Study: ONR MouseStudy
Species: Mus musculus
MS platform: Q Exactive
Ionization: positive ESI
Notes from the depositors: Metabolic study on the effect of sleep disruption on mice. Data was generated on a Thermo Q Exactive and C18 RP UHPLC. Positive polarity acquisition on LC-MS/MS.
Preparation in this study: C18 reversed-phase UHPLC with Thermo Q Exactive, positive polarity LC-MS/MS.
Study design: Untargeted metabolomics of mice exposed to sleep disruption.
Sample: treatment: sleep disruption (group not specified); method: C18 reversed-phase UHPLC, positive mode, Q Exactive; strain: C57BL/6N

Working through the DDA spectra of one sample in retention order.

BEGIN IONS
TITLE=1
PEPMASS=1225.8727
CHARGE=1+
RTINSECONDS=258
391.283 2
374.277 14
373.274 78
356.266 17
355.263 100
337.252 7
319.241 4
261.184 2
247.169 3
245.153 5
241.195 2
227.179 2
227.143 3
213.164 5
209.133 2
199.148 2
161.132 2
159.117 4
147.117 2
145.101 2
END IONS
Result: No confident match or formula.

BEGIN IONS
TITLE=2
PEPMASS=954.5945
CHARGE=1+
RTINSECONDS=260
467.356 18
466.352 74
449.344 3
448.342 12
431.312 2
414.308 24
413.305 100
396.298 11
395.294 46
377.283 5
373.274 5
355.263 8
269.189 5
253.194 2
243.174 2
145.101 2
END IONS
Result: No annotation.

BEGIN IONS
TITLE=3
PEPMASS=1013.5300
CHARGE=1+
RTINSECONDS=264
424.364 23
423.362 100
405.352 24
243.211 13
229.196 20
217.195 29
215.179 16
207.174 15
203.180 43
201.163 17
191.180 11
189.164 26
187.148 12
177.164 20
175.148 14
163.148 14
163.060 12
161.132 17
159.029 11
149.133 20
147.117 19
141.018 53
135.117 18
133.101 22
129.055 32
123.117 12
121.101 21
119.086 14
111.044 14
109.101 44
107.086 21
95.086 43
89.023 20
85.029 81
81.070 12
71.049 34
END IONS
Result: Composition C51H81O20+; not identified further.
Candidates for C51H80O20 [M+H]+, with the chance of each: CC1OC(OC2C(OC3C(OC4CCC5(C)C(CCC6(C)C5CC=C5C7CC(C)(C)CC(OC=CC(=O)O)C7(C)CCC56C)C4(C)CO)OC(C(=O)O)C(O)C3O)OC(CO)C(O)C2O)C(O)C(O)C1O 0.19; something else 0.81
Peak assignments: m/z 71.049 C4H7O+; m/z 81.070 C6H9+; m/z 85.029 C4H5O2+; m/z 89.023 C3H5O3+; m/z 95.086 C7H11+; m/z 107.086 C8H11+; m/z 109.101 C8H13+; m/z 111.044 C6H7O2+; m/z 119.086 C9H11+; m/z 123.117 C9H15+; m/z 129.055 C6H9O3+; m/z 133.101 C10H13+; m/z 135.117 C10H15+; m/z 141.018 C6H5O4+; m/z 147.117 C11H15+; m/z 149.133 C11H17+; m/z 159.029 C6H7O5+; m/z 161.132 C12H17+; m/z 163.060 C6H11O5+; m/z 163.148 C12H19+; m/z 175.148 C13H19+; m/z 177.164 C13H21+; m/z 187.148 C14H19+; m/z 189.164 C14H21+; m/z 191.180 C14H23+; m/z 201.163 C15H21+; m/z 203.180 C15H23+; m/z 207.174 C14H23O+; m/z 215.179 C16H23+; m/z 217.195 C16H25+; m/z 229.196 C17H25+; m/z 243.211 C18H27+; m/z 405.352 C30H45+; m/z 423.362 C30H47O+

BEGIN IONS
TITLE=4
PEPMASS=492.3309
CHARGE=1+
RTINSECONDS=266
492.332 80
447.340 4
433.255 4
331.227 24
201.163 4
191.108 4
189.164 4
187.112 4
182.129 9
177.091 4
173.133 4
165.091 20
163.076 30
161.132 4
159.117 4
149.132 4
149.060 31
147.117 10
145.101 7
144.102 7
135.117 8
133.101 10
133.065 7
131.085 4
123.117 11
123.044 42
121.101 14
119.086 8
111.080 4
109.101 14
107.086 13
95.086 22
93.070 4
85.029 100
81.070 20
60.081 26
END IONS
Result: Likely formula C28H45NO6 ([M+H]+, ion C28H46NO6+). Class: Fatty Acyls.
Candidates for C28H45NO6 [M+H]+, with the chance of each: C[N+](C)(C)CC(CC(=O)[O-])OC(=O)CCCCCC=CCCCCCCCc1cc(O)cc(O)c1 (in silico) 0.18; something else 0.82
Peak assignments: m/z 60.081 C3H10N+; m/z 81.070 C6H9+; m/z 85.029 C4H5O2+; m/z 95.086 C7H11+; m/z 107.086 C8H11+; m/z 109.101 C8H13+; m/z 119.086 C9H11+; m/z 123.044 C7H7O2+; m/z 123.117 C9H15+; m/z 133.065 C9H9O+; m/z 133.101 C10H13+; m/z 135.117 C10H15+; m/z 144.102 C7H14NO2+; m/z 145.101 C11H13+; m/z 147.117 C11H15+; m/z 149.060 C9H9O2+; m/z 149.132 C11H17+; m/z 163.076 C10H11O2+; m/z 165.091 C10H13O2+; m/z 189.164 C14H21+; m/z 191.108 C12H15O2+; m/z 331.227 C21H31O3+ (C7H15NO3 lost); m/z 492.332 C28H46NO6+ precursor

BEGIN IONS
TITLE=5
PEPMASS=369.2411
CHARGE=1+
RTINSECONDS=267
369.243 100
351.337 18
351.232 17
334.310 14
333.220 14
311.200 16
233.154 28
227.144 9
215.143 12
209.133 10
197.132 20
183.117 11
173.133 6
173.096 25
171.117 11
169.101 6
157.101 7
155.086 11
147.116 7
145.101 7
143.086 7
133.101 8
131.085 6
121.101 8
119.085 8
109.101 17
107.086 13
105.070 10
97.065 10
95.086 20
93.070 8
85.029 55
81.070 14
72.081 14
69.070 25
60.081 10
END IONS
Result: Composition C24H33O3+; not identified further. May be an in-source fragment.
Peak assignments: m/z 69.070 C5H9+; m/z 81.070 C6H9+; m/z 85.029 C4H5O2+; m/z 93.070 C7H9+; m/z 95.086 C7H11+; m/z 97.065 C6H9O+; m/z 105.070 C8H9+; m/z 107.086 C8H11+; m/z 109.101 C8H13+; m/z 119.085 C9H11+; m/z 131.085 C10H11+; m/z 133.101 C10H13+; m/z 143.086 C11H11+; m/z 145.101 C11H13+; m/z 147.116 C11H15+; m/z 155.086 C12H11+; m/z 157.101 C12H13+; m/z 169.101 C13H13+; m/z 171.117 C13H15+ (C11H18O3 lost); m/z 173.096 C12H13O+ (C12H20O2 lost); m/z 173.133 C13H17+ (C11H16O3 lost); m/z 183.117 C14H15+ (C10H18O3 lost); m/z 197.132 C15H17+ (C9H16O3 lost); m/z 209.133 C16H17+ (C8H16O3 lost); m/z 215.143 C15H19O+ (C9H14O2 lost); m/z 227.144 C16H19O+ (C8H14O2 lost); m/z 233.154 C15H21O2+ (C9H12O lost); m/z 311.200 C21H27O2+ (C3H6O lost); m/z 333.220 C24H29O+ (2 H2O lost); m/z 351.232 C24H31O2+ (H2O lost); m/z 369.243 C24H33O3+ precursor

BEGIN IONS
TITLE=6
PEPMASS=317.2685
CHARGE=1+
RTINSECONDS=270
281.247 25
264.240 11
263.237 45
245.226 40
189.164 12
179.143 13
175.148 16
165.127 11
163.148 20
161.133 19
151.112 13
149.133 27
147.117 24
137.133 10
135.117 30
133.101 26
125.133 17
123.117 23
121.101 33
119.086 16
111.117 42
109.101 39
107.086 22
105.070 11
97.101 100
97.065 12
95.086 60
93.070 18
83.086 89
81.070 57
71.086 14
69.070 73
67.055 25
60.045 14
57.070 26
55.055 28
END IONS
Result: Likely formula C18H36O4 ([M+H]+, ion C18H37O4+). Class: Fatty Acyls.
Peak assignments: m/z 55.055 C4H7+; m/z 57.070 C4H9+; m/z 67.055 C5H7+; m/z 69.070 C5H9+; m/z 71.086 C5H11+; m/z 81.070 C6H9+; m/z 83.086 C6H11+; m/z 93.070 C7H9+; m/z 95.086 C7H11+; m/z 97.065 C6H9O+; m/z 97.101 C7H13+; m/z 105.070 C8H9+; m/z 107.086 C8H11+; m/z 109.101 C8H13+; m/z 111.117 C8H15+; m/z 119.086 C9H11+ (C9H26O4 lost); m/z 123.117 C9H15+ (C9H22O4 lost); m/z 125.133 C9H17+ (C9H20O4 lost); m/z 133.101 C10H13+ (C8H24O4 lost); m/z 135.117 C10H15+ (C8H22O4 lost); m/z 137.133 C10H17+ (C8H20O4 lost); m/z 147.117 C11H15+ (C7H22O4 lost); m/z 149.133 C11H17+ (C7H20O4 lost); m/z 151.112 C10H15O+ (C8H22O3 lost); m/z 161.133 C12H17+ (C6H20O4 lost); m/z 163.148 C12H19+ (C6H18O4 lost); m/z 165.127 C11H17O+ (C7H20O3 lost); m/z 245.226 C18H29+ (H8O4 lost); m/z 263.237 C18H31O+ (3 H2O lost); m/z 281.247 C18H33O2+ (2 H2O lost)

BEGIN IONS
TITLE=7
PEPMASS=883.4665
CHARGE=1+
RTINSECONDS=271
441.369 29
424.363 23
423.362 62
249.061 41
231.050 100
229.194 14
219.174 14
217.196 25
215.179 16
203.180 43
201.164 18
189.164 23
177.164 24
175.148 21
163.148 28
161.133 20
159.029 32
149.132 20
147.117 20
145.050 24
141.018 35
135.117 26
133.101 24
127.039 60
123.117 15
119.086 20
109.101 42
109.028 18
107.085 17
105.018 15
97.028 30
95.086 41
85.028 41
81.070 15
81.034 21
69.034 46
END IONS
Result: Composition C45H71O17+; not identified further.
Peak assignments: m/z 69.034 C4H5O+; m/z 81.034 C5H5O+; m/z 81.070 C6H9+; m/z 85.028 C4H5O2+; m/z 95.086 C7H11+; m/z 97.028 C5H5O2+; m/z 105.018 C3H5O4+; m/z 107.085 C8H11+; m/z 109.028 C6H5O2+; m/z 109.101 C8H13+; m/z 119.086 C9H11+; m/z 123.117 C9H15+; m/z 127.039 C6H7O3+; m/z 133.101 C10H13+; m/z 135.117 C10H15+; m/z 141.018 C6H5O4+; m/z 145.050 C6H9O4+; m/z 147.117 C11H15+; m/z 149.132 C11H17+; m/z 159.029 C6H7O5+; m/z 161.133 C12H17+; m/z 163.148 C12H19+; m/z 175.148 C13H19+; m/z 177.164 C13H21+; m/z 189.164 C14H21+; m/z 201.164 C15H21+; m/z 203.180 C15H23+; m/z 215.179 C16H23+; m/z 217.196 C16H25+; m/z 219.174 C15H23O+; m/z 229.194 C17H25+; m/z 231.050 C9H11O7+; m/z 249.061 C9H13O8+; m/z 423.362 C30H47O+

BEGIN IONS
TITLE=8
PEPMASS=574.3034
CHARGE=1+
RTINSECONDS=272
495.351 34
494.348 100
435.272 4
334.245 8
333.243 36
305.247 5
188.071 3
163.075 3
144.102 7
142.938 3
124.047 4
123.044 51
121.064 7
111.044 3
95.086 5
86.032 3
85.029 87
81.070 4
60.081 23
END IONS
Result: Likely formula C28H47NO9S ([M+H]+, ion C28H48NO9S+).
Candidates for C28H47NO9S [M+H]+, with the chance of each: C[N+](C)(C)CC(CC(=O)[O-])OC(=O)CCCCCCCCCCCCCCc1cc(O)cc(OS(=O)(=O)O)c1 (in silico) 0.22; something else 0.78
Peak assignments: m/z 60.081 C3H10N+; m/z 81.070 C6H9+; m/z 85.029 C4H5O2+; m/z 95.086 C7H11+; m/z 121.064 C8H9O+; m/z 123.044 C7H7O2+; m/z 144.102 C7H14NO2+; m/z 305.247 C20H33O2+; m/z 333.243 C21H33O3+; m/z 435.272 C25H39O6+ (C3H9NO3S lost); m/z 494.348 C28H48NO6+ (SO3 lost)

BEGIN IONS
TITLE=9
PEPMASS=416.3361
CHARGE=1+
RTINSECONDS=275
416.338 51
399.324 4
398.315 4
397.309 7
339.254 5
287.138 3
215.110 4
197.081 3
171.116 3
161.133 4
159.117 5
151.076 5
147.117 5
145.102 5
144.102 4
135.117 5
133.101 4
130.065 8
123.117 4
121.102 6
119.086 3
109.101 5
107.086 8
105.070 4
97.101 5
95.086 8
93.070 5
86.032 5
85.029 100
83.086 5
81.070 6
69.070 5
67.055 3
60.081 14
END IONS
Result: CAR 16:0;O, C23H45NO5, [M+H]+; acylcarnitine by its class-specific fragments. Only the carbons, unsaturation and extra oxygens of the chain are known.
Peak assignments: m/z 60.081 C3H10N+; m/z 69.070 C5H9+; m/z 81.070 C6H9+; m/z 83.086 C6H11+; m/z 85.029 C4H5O2+; m/z 93.070 C7H9+; m/z 95.086 C7H11+; m/z 97.101 C7H13+; m/z 107.086 C8H11+; m/z 109.101 C8H13+; m/z 130.065 C9H8N+; m/z 135.117 C10H15+; m/z 144.102 C7H14NO2+; m/z 145.102 C11H13+; m/z 147.117 C11H15+; m/z 151.076 C9H11O2+; m/z 159.117 C12H15+; m/z 161.133 C12H17+; m/z 339.254 C20H35O4+ (C3H11NO lost); m/z 416.338 C23H46NO5+ precursor

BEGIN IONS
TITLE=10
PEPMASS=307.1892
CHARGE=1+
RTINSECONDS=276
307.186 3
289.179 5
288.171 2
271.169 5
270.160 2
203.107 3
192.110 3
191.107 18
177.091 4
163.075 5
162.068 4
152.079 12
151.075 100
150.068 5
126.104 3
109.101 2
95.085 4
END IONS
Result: Likely formula C18H26O4 ([M+H]+, ion C18H27O4+).
Candidates for C18H26O4 [M+H]+, with the chance of each: 5'-Carboxy-gamma-chromanol, Cc1c(O)cc2c(c1C)OC(C)(CCCC(C)C(=O)O)CC2 0.48; something else 0.52
Peak assignments: m/z 151.075 C9H11O2+ (C9H16O2 lost); m/z 163.075 C10H11O2+ (C8H16O2 lost); m/z 177.091 C11H13O2+ (C7H14O2 lost); m/z 191.107 C12H15O2+ (C6H12O2 lost); m/z 271.169 C18H23O2+ (2 H2O lost); m/z 289.179 C18H25O3+ (H2O lost)

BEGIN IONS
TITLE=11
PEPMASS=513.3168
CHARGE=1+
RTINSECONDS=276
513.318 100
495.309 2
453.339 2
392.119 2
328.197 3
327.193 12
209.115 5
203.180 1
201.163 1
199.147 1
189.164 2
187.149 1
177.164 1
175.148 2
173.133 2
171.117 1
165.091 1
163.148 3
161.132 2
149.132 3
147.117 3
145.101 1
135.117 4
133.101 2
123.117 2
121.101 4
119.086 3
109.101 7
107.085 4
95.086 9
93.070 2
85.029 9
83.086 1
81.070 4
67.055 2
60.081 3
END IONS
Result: Likely formula C29H46O6 ([M+Na]+, ion C29H46NaO6+).
Candidates for C29H46O6 [M+Na]+, with the chance of each: C=C(C)C(CC(O)C(C)(O)C1CCC2C3=CC(=O)C4CC(O)C(O)CC4(C)C3CCC21C)C(C)O 0.11; something else 0.89
Peak assignments: m/z 67.055 C5H7+; m/z 81.070 C6H9+; m/z 83.086 C6H11+; m/z 85.029 C4H5O2+; m/z 93.070 C7H9+; m/z 95.086 C7H11+; m/z 107.085 C8H11+; m/z 109.101 C8H13+; m/z 119.086 C9H11+; m/z 123.117 C9H15+; m/z 133.101 C10H13+; m/z 135.117 C10H15+; m/z 145.101 C11H13+; m/z 147.117 C11H15+; m/z 149.132 C11H17+; m/z 161.132 C12H17+; m/z 163.148 C12H19+; m/z 165.091 C10H13O2+; m/z 171.117 C13H15+; m/z 173.133 C13H17+; m/z 175.148 C13H19+; m/z 177.164 C13H21+; m/z 187.149 C14H19+; m/z 189.164 C14H21+; m/z 199.147 C15H19+; m/z 201.163 C15H21+; m/z 203.180 C15H23+; m/z 209.115 C10H18NaO3+; m/z 327.193 C19H28NaO3+ (C10H18O3 lost); m/z 495.309 C29H44NaO5+ (H2O lost); m/z 513.318 C29H46NaO6+ precursor

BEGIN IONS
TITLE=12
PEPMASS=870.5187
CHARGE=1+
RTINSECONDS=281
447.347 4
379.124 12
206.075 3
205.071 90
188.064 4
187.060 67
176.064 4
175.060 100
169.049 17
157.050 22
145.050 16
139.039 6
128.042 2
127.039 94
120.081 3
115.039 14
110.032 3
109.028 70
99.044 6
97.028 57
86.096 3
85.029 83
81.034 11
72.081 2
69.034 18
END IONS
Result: Likely formula C45H72O15 ([M+NH4]+, ion C45H76NO15+). Class: Prenol lipids.
Peak assignments: m/z 69.034 C4H5O+; m/z 81.034 C5H5O+; m/z 85.029 C4H5O2+; m/z 97.028 C5H5O2+; m/z 99.044 C5H7O2+; m/z 109.028 C6H5O2+; m/z 115.039 C5H7O3+; m/z 127.039 C6H7O3+; m/z 139.039 C7H7O3+; m/z 145.050 C6H9O4+; m/z 157.050 C7H9O4+; m/z 169.049 C8H9O4+; m/z 175.060 C7H11O5+; m/z 187.060 C8H11O5+; m/z 205.071 C8H13O6+; m/z 379.124 C15H23O11+

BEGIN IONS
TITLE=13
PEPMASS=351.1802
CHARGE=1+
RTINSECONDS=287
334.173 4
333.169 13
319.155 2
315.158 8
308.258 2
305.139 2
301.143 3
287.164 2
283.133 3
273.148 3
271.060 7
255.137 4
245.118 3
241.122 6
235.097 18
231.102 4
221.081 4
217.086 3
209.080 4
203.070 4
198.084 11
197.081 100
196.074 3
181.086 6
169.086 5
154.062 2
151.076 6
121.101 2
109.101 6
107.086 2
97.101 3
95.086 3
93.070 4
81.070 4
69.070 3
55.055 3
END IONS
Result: Likely formula C19H26O6 ([M+H]+, ion C19H27O6+).
Peak assignments: m/z 109.101 C8H13+; m/z 151.076 C9H11O2+; m/z 169.086 C9H13O3+ (C10H14O3 lost); m/z 181.086 C10H13O3+ (C9H14O3 lost); m/z 197.081 C10H13O4+ (C9H14O2 lost); m/z 235.097 C13H15O4+ (C6H12O2 lost); m/z 241.122 C16H17O2+ (C3H10O4 lost); m/z 315.158 C19H23O4+ (2 H2O lost); m/z 333.169 C19H25O5+ (H2O lost)

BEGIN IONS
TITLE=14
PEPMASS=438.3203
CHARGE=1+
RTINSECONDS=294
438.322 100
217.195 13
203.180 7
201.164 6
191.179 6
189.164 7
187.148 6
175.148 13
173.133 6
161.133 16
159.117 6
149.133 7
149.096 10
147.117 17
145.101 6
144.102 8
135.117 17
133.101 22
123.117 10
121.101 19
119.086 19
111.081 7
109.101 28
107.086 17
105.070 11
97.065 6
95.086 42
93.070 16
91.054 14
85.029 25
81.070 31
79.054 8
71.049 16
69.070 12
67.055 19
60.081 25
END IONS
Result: Lipid: CAR 18:3;O (C25H43NO5, [M+H]+). Only the carbons, unsaturation and extra oxygens of the chain are known.
Peak assignments: m/z 60.081 C3H10N+; m/z 67.055 C5H7+; m/z 69.070 C5H9+; m/z 71.049 C4H7O+; m/z 79.054 C6H7+; m/z 81.070 C6H9+; m/z 85.029 C4H5O2+; m/z 91.054 C7H7+; m/z 93.070 C7H9+; m/z 95.086 C7H11+; m/z 97.065 C6H9O+; m/z 105.070 C8H9+; m/z 107.086 C8H11+; m/z 109.101 C8H13+; m/z 111.081 C7H11O+; m/z 119.086 C9H11+; m/z 123.117 C9H15+; m/z 133.101 C10H13+; m/z 135.117 C10H15+; m/z 144.102 C7H14NO2+; m/z 145.101 C11H13+; m/z 147.117 C11H15+; m/z 149.096 C10H13O+; m/z 149.133 C11H17+; m/z 159.117 C12H15+; m/z 161.133 C12H17+; m/z 173.133 C13H17+; m/z 175.148 C13H19+; m/z 187.148 C14H19+; m/z 189.164 C14H21+; m/z 191.179 C14H23+; m/z 201.164 C15H21+; m/z 203.180 C15H23+; m/z 217.195 C16H25+; m/z 438.322 C25H44NO5+ precursor

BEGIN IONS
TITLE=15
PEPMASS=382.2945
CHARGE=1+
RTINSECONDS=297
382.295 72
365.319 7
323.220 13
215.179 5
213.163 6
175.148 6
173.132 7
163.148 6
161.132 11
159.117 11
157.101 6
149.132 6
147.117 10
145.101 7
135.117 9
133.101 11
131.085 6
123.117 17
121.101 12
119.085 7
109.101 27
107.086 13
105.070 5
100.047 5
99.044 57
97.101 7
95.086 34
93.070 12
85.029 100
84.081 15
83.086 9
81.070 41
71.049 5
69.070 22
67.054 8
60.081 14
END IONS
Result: Lipid: CAR 15:2 (C22H39NO4, [M+H]+).
Peak assignments: m/z 60.081 C3H10N+; m/z 67.054 C5H7+; m/z 69.070 C5H9+; m/z 71.049 C4H7O+; m/z 81.070 C6H9+; m/z 83.086 C6H11+; m/z 84.081 C5H10N+; m/z 85.029 C4H5O2+; m/z 93.070 C7H9+; m/z 95.086 C7H11+; m/z 97.101 C7H13+; m/z 99.044 C5H7O2+; m/z 105.070 C8H9+; m/z 107.086 C8H11+; m/z 109.101 C8H13+; m/z 119.085 C9H11+; m/z 123.117 C9H15+; m/z 131.085 C10H11+; m/z 133.101 C10H13+; m/z 135.117 C10H15+; m/z 145.101 C11H13+; m/z 147.117 C11H15+; m/z 149.132 C11H17+; m/z 157.101 C12H13+; m/z 159.117 C12H15+; m/z 161.132 C12H17+; m/z 163.148 C12H19+; m/z 173.132 C13H17+; m/z 175.148 C13H19+; m/z 323.220 C19H31O4+ (C3H9N lost); m/z 382.295 C22H40NO4+ precursor

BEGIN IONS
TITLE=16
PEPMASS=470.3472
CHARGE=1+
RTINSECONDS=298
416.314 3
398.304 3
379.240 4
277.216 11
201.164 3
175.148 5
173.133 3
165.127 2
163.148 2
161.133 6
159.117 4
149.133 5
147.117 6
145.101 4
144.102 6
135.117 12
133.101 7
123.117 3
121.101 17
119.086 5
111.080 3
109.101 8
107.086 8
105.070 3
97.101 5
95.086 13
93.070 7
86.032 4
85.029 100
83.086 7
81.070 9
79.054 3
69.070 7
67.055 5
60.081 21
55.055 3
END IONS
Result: CAR 19:2;O2, C26H47NO6, [M+H]+; acylcarnitine by its class-specific fragments. Only the carbons, unsaturation and extra oxygens of the chain are known.
Peak assignments: m/z 60.081 C3H10N+; m/z 67.055 C5H7+; m/z 69.070 C5H9+; m/z 81.070 C6H9+; m/z 83.086 C6H11+; m/z 85.029 C4H5O2+; m/z 93.070 C7H9+; m/z 95.086 C7H11+; m/z 97.101 C7H13+; m/z 107.086 C8H11+; m/z 109.101 C8H13+; m/z 119.086 C9H11+; m/z 133.101 C10H13+; m/z 135.117 C10H15+; m/z 144.102 C7H14NO2+; m/z 147.117 C11H15+; m/z 149.133 C11H17+; m/z 159.117 C12H15+; m/z 161.133 C12H17+; m/z 175.148 C13H19+; m/z 277.216 C18H29O2+ (C8H19NO4 lost)

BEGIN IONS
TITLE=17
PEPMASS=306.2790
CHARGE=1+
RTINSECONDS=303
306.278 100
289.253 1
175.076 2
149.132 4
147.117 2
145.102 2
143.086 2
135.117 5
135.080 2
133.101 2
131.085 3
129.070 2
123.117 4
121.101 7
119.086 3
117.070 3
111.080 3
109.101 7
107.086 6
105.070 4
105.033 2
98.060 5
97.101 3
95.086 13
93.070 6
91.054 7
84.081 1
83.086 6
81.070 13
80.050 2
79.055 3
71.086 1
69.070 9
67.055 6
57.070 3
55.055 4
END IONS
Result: Best ion formula, uncertain: C20H36NO+.
Peak assignments: m/z 55.055 C4H7+; m/z 57.070 C4H9+; m/z 67.055 C5H7+; m/z 69.070 C5H9+; m/z 71.086 C5H11+; m/z 79.055 C6H7+; m/z 80.050 C5H6N+; m/z 81.070 C6H9+; m/z 83.086 C6H11+; m/z 84.081 C5H10N+; m/z 91.054 C7H7+; m/z 93.070 C7H9+; m/z 95.086 C7H11+; m/z 97.101 C7H13+; m/z 98.060 C5H8NO+; m/z 105.033 C7H5O+; m/z 105.070 C8H9+; m/z 107.086 C8H11+ (C12H25NO lost); m/z 109.101 C8H13+ (C12H23NO lost); m/z 111.080 C7H11O+ (C13H25N lost); m/z 117.070 C9H9+ (C11H27NO lost); m/z 119.086 C9H11+ (C11H25NO lost); m/z 123.117 C9H15+ (C11H21NO lost); m/z 129.070 C10H9+ (C10H27NO lost); m/z 131.085 C10H11+ (C10H25NO lost); m/z 133.101 C10H13+ (C10H23NO lost); m/z 135.080 C9H11O+ (C11H25N lost); m/z 135.117 C10H15+ (C10H21NO lost); m/z 143.086 C11H11+ (C9H25NO lost); m/z 145.102 C11H13+ (C9H23NO lost); m/z 147.117 C11H15+ (C9H21NO lost); m/z 149.132 C11H17+ (C9H19NO lost); m/z 289.253 C20H33O+ (NH3 lost); m/z 306.278 C20H36NO+ precursor

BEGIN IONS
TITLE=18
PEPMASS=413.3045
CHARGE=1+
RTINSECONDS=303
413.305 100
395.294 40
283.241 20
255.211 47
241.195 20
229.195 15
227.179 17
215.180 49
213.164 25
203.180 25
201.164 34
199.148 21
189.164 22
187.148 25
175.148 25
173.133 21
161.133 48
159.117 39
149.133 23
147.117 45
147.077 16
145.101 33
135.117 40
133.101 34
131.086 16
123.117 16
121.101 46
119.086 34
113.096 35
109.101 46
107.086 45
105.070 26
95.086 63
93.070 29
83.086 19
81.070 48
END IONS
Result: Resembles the [M+H-2H2O]+ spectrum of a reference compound (CC(CCC(O)C(C)C(=O)O)C1CCC2C3C(O)CC4CC(O)CCC4(C)C3CCC12C, m/z 415.3207); the precursor differs by -H2. 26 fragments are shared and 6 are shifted. That gives C27H41O3+. The link is tentative.
Peak assignments: m/z 93.070 C7H9+; m/z 95.086 C7H11+; m/z 105.070 C8H9+; m/z 107.086 C8H11+; m/z 109.101 C8H13+; m/z 119.086 C9H11+; m/z 123.117 C9H15+; m/z 131.086 C10H11+; m/z 133.101 C10H13+; m/z 135.117 C10H15+; m/z 145.101 C11H13+; m/z 147.117 C11H15+; m/z 149.133 C11H17+; m/z 159.117 C12H15+; m/z 161.133 C12H17+; m/z 173.133 C13H17+; m/z 175.148 C13H19+; m/z 187.148 C14H19+; m/z 189.164 C14H21+; m/z 199.148 C15H19+; m/z 201.164 C15H21+; m/z 203.180 C15H23+; m/z 213.164 C16H21+; m/z 215.180 C16H23+ (C11H18O3 lost); m/z 227.179 C17H23+ (C10H18O3 lost); m/z 229.195 C17H25+ (C10H16O3 lost); m/z 241.195 C18H25+ (C9H16O3 lost); m/z 255.211 C19H27+ (C8H14O3 lost); m/z 283.241 C21H31+ (C6H10O3 lost); m/z 395.294 C27H39O2+ (H2O lost); m/z 413.305 C27H41O3+ precursor

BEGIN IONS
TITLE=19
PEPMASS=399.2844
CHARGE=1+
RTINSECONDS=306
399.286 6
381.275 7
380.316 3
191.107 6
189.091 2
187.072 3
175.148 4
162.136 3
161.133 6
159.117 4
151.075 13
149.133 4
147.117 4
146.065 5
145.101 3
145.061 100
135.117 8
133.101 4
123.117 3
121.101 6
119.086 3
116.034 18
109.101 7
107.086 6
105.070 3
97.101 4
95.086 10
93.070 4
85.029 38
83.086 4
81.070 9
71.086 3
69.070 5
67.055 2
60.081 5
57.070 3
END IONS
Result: Composition C21H39N2O5+; not identified further. This ion alone may not settle the call.
Peak assignments: m/z 60.081 C3H10N+; m/z 69.070 C5H9+; m/z 81.070 C6H9+; m/z 83.086 C6H11+; m/z 85.029 C4H5O2+; m/z 95.086 C7H11+; m/z 97.101 C7H13+; m/z 107.086 C8H11+; m/z 109.101 C8H13+; m/z 116.034 C4H6NO3+; m/z 135.117 C10H15+; m/z 145.061 C5H9N2O3+; m/z 147.117 C11H15+; m/z 149.133 C11H17+; m/z 151.075 C9H11O2+; m/z 161.133 C12H17+; m/z 191.107 C12H15O2+; m/z 381.275 C21H37N2O4+ (H2O lost); m/z 399.286 C21H39N2O5+ precursor

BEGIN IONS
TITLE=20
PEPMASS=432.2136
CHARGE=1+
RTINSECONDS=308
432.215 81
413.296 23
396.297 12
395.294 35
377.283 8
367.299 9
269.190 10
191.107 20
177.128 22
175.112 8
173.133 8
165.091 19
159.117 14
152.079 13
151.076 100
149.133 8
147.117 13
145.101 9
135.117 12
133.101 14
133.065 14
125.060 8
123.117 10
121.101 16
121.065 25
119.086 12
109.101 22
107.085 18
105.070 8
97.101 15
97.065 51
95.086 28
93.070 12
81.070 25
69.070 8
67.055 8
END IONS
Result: Composition C25H31NNaO4+; not identified further. This ion alone may not settle the call.
Peak assignments: m/z 67.055 C5H7+; m/z 69.070 C5H9+; m/z 81.070 C6H9+; m/z 93.070 C7H9+; m/z 95.086 C7H11+; m/z 97.065 C6H9O+; m/z 97.101 C7H13+; m/z 105.070 C8H9+; m/z 107.085 C8H11+; m/z 109.101 C8H13+; m/z 119.086 C9H11+; m/z 121.065 C8H9O+; m/z 123.117 C9H15+; m/z 125.060 C7H9O2+; m/z 133.065 C9H9O+; m/z 133.101 C10H13+; m/z 135.117 C10H15+; m/z 145.101 C11H13+; m/z 147.117 C11H15+; m/z 149.133 C11H17+; m/z 151.076 C9H11O2+; m/z 159.117 C12H15+; m/z 165.091 C10H13O2+; m/z 173.133 C13H17+; m/z 175.112 C12H15O+; m/z 177.128 C12H17O+; m/z 191.107 C12H15O2+; m/z 269.190 C19H25O+ (C6H6NNaO3 lost); m/z 432.215 C25H31NNaO4+ precursor

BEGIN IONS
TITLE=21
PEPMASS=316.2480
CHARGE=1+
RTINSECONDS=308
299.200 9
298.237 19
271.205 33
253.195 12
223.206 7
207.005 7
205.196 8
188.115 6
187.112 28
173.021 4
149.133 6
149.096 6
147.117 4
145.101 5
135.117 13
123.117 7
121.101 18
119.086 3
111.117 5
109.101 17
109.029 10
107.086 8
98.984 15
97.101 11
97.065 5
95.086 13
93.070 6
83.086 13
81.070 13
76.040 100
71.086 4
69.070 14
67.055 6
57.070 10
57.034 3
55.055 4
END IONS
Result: Composition C17H34NO4+; not identified further. Class: Carboxylic acids and derivatives.
Peak assignments: m/z 55.055 C4H7+; m/z 57.070 C4H9+; m/z 67.055 C5H7+; m/z 69.070 C5H9+; m/z 71.086 C5H11+; m/z 76.040 C2H6NO2+; m/z 81.070 C6H9+; m/z 83.086 C6H11+; m/z 93.070 C7H9+; m/z 95.086 C7H11+; m/z 97.065 C6H9O+; m/z 97.101 C7H13+; m/z 107.086 C8H11+; m/z 109.029 C6H5O2+; m/z 109.101 C8H13+; m/z 111.117 C8H15+; m/z 123.117 C9H15+ (C8H19NO4 lost); m/z 135.117 C10H15+ (C7H19NO4 lost); m/z 145.101 C11H13+ (C6H21NO4 lost); m/z 149.096 C10H13O+ (C7H21NO3 lost); m/z 149.133 C11H17+ (C6H17NO4 lost); m/z 205.196 C15H25+ (C2H9NO4 lost); m/z 223.206 C15H27O+ (C2H7NO3 lost); m/z 298.237 C17H32NO3+ (H2O lost)
